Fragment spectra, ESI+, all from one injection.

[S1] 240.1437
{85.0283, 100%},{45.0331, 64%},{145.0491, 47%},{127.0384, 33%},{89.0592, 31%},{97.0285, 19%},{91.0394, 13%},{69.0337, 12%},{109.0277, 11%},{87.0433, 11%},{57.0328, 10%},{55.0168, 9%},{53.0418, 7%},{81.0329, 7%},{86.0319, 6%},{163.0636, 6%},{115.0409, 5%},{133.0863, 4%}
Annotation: Fragments: 145.0491 C6H9O4+, 127.0384 C6H7O3+, 85.0283 C4H5O2+, 45.0331 C2H5O+. C9H22NO6+; most likely C9H18O6 as [M+NH4]+. No structure assigned. Likely class: Organooxygen compounds. Confidence 0.97. Observed at 147 s.
Structure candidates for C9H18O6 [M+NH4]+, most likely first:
2-(hydroxymethyl)-6-propan-2-yloxyoxane-3,4,5-triol, CC(C)OC1OC(CO)C(O)C(O)C1O, p=33%
2-(hydroxymethyl)-6-propoxyoxane-3,4,5-triol, CCCOC1OC(CO)C(O)C(O)C1O, p=22%
not listed, p=45%

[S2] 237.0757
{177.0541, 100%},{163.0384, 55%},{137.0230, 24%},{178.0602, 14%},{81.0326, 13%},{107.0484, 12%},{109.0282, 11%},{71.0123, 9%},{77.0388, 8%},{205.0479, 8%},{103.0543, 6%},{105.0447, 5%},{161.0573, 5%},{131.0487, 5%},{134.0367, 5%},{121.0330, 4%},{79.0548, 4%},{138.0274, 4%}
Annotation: C12H13O5+; most likely C12H12O5 as [M+H]+. No structure assigned. Confidence 0.95. Observed at 166 s.

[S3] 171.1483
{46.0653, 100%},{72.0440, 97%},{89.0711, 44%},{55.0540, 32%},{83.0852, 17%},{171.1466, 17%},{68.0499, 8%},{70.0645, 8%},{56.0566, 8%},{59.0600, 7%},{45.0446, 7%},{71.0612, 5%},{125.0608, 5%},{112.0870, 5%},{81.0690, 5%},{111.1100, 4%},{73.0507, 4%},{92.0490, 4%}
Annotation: 3-Cyclohexyl-1,1-dimethylurea, CN(C)C(=O)NC1CCCCC1 or a close isomer (C9H18N2O, [M+H]+). Likely class: Organic carbonic acids and derivatives. Confidence 0.94. Observed at 188 s.
Structure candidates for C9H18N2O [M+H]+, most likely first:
3-Cyclohexyl-1,1-dimethylurea, CN(C)C(=O)NC1CCCCC1, p=45%
not listed, p=55%

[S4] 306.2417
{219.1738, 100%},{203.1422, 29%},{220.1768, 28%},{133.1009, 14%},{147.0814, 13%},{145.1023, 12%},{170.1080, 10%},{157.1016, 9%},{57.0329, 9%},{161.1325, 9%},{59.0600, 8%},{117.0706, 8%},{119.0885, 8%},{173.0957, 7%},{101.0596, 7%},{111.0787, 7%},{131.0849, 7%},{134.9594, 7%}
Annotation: The ion is C19H32NO2+. Likely class: Benzene and substituted derivatives. Confidence 1.00. Observed at 173 s.

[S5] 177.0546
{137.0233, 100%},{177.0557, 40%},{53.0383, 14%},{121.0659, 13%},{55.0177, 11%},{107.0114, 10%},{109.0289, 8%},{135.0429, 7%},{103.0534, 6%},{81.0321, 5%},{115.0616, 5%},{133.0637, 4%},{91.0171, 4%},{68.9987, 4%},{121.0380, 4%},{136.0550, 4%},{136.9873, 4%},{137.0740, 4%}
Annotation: The ion is C10H9O3+. Confidence 1.00. Observed at 186 s.

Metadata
Organism: Nepenthes x ventrata
Mass spectrometer: Bruker Daltonics maXis series
Study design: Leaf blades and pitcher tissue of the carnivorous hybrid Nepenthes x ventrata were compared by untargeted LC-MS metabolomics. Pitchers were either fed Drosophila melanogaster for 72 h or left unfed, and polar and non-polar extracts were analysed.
Sample: extract: non-polar (MTBE); time: 72 h; treatment: fed Drosophila melanogaster; material: pitcher tissue; method: diluted 1:10 injection, positive mode
Project: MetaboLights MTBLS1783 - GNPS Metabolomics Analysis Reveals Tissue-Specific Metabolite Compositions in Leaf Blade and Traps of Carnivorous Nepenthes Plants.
Tags: GNPS Metabolomics MetaboLights
